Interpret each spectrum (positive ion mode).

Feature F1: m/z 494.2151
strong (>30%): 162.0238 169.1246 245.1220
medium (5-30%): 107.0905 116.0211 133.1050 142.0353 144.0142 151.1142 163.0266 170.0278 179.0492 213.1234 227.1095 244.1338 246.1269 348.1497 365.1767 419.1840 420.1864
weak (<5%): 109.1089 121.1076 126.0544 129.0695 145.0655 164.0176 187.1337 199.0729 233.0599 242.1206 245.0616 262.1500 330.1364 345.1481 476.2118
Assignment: C20H36N3O9S+; most likely C20H35N3O9S as [M+H]+. No structure assigned. Likely class: Carboxylic acids and derivatives. Confidence 0.91. tR 174 s.
Peak formulas, by exact mass: 419.1840 C18H31N2O7S+ (loss of C2H5NO2); 365.1767 C15H29N2O6S+; 348.1497 C15H26NO6S+; 245.1220 C12H21O3S+; 244.1338 C15H18NO2+; 213.1234 C10H17N2O3+; 199.0729 C8H11N2O4+; 170.0278 C7H8NO2S+; 162.0238 C5H8NO3S+; 144.0142 CH6NO7+; 142.0353 C2H8NO6+; 133.1050 C7H17S+
Possible structures for C20H35N3O9S [M+H]+ (probability): NC(CCC(=O)NC(CSC(CCCCCCCO)CC(=O)O)C(=O)NCC(=O)O)C(=O)O (in silico) 0.18; something else 0.82

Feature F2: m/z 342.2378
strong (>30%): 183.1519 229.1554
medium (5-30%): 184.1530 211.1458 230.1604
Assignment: [M+H]+ of C17H31N3O4: diprotin A, CCC(C)C(N)C(=O)N1CCCC1C(=O)NC(C(=O)O)C(C)CC, or an isomer much like it. Confidence 0.92. tR 177 s.
Peak formulas, by exact mass: 229.1554 C11H21N2O3+; 211.1458 C11H19N2O2+
Possible structures for C17H31N3O4 [M+H]+ (probability): diprotin A, CCC(C)C(N)C(=O)N1CCCC1C(=O)NC(C(=O)O)C(C)CC 0.39; Ile-Pro-Leu, CCC(C)C(N)C(=O)N1CCCC1C(=O)NC(CC(C)C)C(=O)O 0.06; Leu-Pro-Ile, CCC(C)C(NC(=O)C1CCCN1C(=O)C(N)CC(C)C)C(=O)O 0.05; something else 0.50

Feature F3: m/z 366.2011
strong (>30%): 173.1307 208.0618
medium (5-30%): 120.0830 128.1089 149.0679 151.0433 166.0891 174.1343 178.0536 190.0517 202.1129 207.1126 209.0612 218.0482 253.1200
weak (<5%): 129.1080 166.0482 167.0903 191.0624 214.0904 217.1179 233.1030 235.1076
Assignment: C18H28N3O5+; most likely C18H27N3O5 as [M+H]+. No structure assigned. Likely class: Polypeptides. Confidence 0.94. tR 185 s.
Peak formulas, by exact mass: 253.1200 C12H17N2O4+; 208.0618 C10H10NO4+; 207.1126 C11H15N2O2+; 190.0517 C10H8NO3+; 173.1307 C8H17N2O2+; 128.1089 C7H14NO+
Possible structures for C18H27N3O5 [M+H]+ (probability): Leu-Ser-Phe, CC(C)CC(N)C(=O)NC(CO)C(=O)NC(Cc1ccccc1)C(=O)O 0.05; Ser-Leu-Phe, CC(C)CC(NC(=O)C(N)CO)C(=O)NC(Cc1ccccc1)C(=O)O 0.04; Val-Thr-Phe, CC(C)C(N)C(=O)NC(C(=O)NC(Cc1ccccc1)C(=O)O)C(C)O 0.03; something else 0.88

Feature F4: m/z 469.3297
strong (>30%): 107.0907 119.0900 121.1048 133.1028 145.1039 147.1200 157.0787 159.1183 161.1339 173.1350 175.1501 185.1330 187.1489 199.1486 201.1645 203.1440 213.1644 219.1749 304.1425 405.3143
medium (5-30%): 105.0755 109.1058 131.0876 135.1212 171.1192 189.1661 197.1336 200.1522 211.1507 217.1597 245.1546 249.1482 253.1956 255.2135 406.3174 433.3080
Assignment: Ion formula C30H45O4+; adduct and structure open. Likely class: Prenol lipids. Confidence 1.00. tR 273 s.
Peak formulas, by exact mass: 405.3143 C29H41O+ (loss of CH2O2 + H2O); 255.2135 C19H27+; 253.1956 C19H25+; 249.1482 C15H21O3+; 245.1546 C16H21O2+; 219.1749 C15H23O+; 217.1597 C15H21O+; 213.1644 C16H21+; 211.1507 C16H19+; 203.1440 C14H19O+; 201.1645 C15H21+; 199.1486 C15H19+; 197.1336 C15H17+; 189.1661 C14H21+; 187.1489 C14H19+; 185.1330 C14H17+; 175.1501 C13H19+; 161.1339 C12H17+; 159.1183 C12H15+; 133.1028 C10H13+

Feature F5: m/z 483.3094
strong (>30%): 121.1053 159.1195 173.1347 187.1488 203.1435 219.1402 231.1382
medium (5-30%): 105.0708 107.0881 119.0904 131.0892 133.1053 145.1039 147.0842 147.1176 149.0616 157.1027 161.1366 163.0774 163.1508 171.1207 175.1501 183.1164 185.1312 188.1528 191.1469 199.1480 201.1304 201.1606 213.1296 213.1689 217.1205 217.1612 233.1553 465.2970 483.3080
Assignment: Ion formula C30H43O5+; adduct and structure open. Confidence 0.96. tR 275 s.
Peak formulas, by exact mass: 483.3080 C30H43O5+ precursor; 233.1553 C15H21O2+; 231.1382 C15H19O2+; 219.1402 C14H19O2+; 217.1612 C15H21O+; 213.1296 C15H17O+; 203.1435 C14H19O+; 199.1480 C15H19+; 187.1488 C14H19+; 183.1164 C14H15+; 175.1501 C13H19+; 173.1347 C13H17+; 163.0774 C10H11O2+; 157.1027 C12H13+; 149.0616 C9H9O2+; 147.1176 C11H15+; 105.0708 C8H9+

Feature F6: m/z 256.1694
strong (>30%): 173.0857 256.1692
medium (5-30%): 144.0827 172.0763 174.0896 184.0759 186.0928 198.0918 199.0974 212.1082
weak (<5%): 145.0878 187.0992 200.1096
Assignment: Ion formula C17H22NO+; adduct and structure open. Likely class: Quinolines and derivatives. Confidence 1.00. tR 301 s.
Peak formulas, by exact mass: 256.1692 C17H22NO+ precursor; 212.1082 C14H14NO+ (loss of C3H8); 200.1096 C13H14NO+ (loss of C4H8); 198.0918 C13H12NO+ (loss of C4H10); 186.0928 C12H12NO+ (loss of C5H10); 184.0759 C12H10NO+ (loss of C5H12); 173.0857 C11H11NO+•; 172.0763 C11H10NO+ (loss of C6H12); 144.0827 C10H10N+

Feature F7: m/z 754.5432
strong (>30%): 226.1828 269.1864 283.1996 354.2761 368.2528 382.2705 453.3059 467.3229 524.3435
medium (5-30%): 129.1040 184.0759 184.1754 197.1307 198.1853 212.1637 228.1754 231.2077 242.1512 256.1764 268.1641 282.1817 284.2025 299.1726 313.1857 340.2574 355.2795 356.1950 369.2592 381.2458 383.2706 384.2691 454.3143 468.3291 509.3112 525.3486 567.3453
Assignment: C38H72N7O8+; most likely C38H71N7O8 as [M+H]+. No structure assigned. Likely class: Polypeptides. Confidence 0.93. tR 374 s.
Peak formulas, by exact mass: 567.3453 C28H47N4O8+; 453.3059 C18H41N6O7+; 383.2706 C24H35N2O2+; 368.2528 C14H34N5O6+; 356.1950 C15H26N5O5+; 354.2761 C19H36N3O3+; 340.2574 C13H34N5O5+; 283.1996 C10H27N4O5+; 282.1817 C14H24N3O3+; 269.1864 C14H25N2O3+; 268.1641 C8H22N5O5+; 256.1764 C11H22N5O2+; 242.1512 C11H20N3O3+; 231.2077 C12H27N2O2+; 228.1754 C16H22N+; 226.1828 C13H24NO2+; 212.1637 C8H18N7+; 198.1853 C12H24NO+; 197.1307 C10H17N2O2+; 184.0759 C12H10NO+; 129.1040 C6H13N2O+

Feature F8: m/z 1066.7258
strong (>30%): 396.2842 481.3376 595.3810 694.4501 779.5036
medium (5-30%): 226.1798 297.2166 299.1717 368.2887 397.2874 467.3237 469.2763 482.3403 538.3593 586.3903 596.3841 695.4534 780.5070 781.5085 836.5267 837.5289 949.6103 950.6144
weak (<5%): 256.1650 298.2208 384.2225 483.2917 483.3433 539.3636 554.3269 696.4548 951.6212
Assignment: C52H96N11O12+; most likely C52H95N11O12 as [M+H]+. No structure assigned. Likely class: Polypeptides. Confidence 0.98. tR 399 s.
Peak formulas, by exact mass: 950.6144 C45H80N11O11+; 949.6103 C46H81N10O11+

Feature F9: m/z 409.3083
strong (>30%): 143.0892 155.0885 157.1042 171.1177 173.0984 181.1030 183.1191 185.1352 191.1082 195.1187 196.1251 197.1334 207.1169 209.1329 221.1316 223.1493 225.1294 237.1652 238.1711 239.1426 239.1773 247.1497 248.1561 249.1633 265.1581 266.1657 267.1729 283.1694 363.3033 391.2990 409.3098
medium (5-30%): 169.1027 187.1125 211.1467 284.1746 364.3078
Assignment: Ion formula C28H41O2+; adduct and structure open. Confidence 0.93. tR 477 s.
Peak formulas, by exact mass: 409.3098 C28H41O2+ precursor; 391.2990 C28H39O+ (loss of H2O); 283.1694 C19H23O2+; 265.1581 C19H21O+; 249.1633 C19H21+; 248.1561 C19H20+•; 239.1426 C17H19O+; 238.1711 C18H22+•; 237.1652 C18H21+; 225.1294 C16H17O+; 223.1493 C17H19+; 209.1329 C16H17+; 207.1169 C16H15+; 197.1334 C15H17+; 196.1251 C15H16+•; 195.1187 C15H15+; 191.1082 C12H15O2+; 187.1125 C13H15O+; 183.1191 C14H15+; 181.1030 C14H13+; 173.0984 C12H13O+; 171.1177 C13H15+; 169.1027 C13H13+

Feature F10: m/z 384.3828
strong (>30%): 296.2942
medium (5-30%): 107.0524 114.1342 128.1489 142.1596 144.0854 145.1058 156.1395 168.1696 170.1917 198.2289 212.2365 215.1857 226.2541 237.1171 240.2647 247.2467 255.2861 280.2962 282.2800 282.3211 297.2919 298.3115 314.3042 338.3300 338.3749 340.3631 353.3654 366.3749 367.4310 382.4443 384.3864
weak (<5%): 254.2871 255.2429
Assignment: Ion formula C24H50NO2+; adduct and structure open. Confidence 0.95. tR 542 s.
Peak formulas, by exact mass: 384.3864 C24H50NO2+ precursor; 366.3749 C24H48NO+ (loss of H2O); 298.3115 C19H40NO+ (loss of C5H10O); 296.2942 C19H38NO+ (loss of C5H12O); 282.2800 C18H36NO+; 254.2871 C17H36N+; 226.2541 C15H32N+; 170.1917 C11H24N+; 156.1395 C9H18NO+; 142.1596 C9H20N+

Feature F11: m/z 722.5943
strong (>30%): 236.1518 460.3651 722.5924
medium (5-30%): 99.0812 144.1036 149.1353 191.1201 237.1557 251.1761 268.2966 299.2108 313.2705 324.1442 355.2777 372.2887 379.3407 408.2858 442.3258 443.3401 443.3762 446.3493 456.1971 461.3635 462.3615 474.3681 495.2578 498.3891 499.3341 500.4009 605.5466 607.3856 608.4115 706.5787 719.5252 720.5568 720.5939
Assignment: Level 3: DGTS 33:2 | C43H79NO7 | [M+H]+. Sum composition; the individual chains are not resolved. tR 593 s.
Peak formulas, by exact mass: 722.5924 C43H80NO7+ precursor; 706.5787 C43H78O7+•; 500.4009 C28H54NO6+; 462.3615 C28H48NO4+; 461.3635 C29H49O4+; 460.3651 C25H50NO6+; 446.3493 C24H48NO6+; 443.3762 C26H51O5+; 443.3401 C25H47O6+; 379.3407 C28H43+; 324.1442 C16H22NO6+; 236.1518 C10H22NO5+; 144.1036 C7H14NO2+; 99.0812 C6H11O+

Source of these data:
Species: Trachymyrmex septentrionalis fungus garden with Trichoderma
Instrument: impact
Sample: material: fungus garden; treatment: Trichoderma sp. JKS1879; extract: dichloromethane-methanol 2:1
Project: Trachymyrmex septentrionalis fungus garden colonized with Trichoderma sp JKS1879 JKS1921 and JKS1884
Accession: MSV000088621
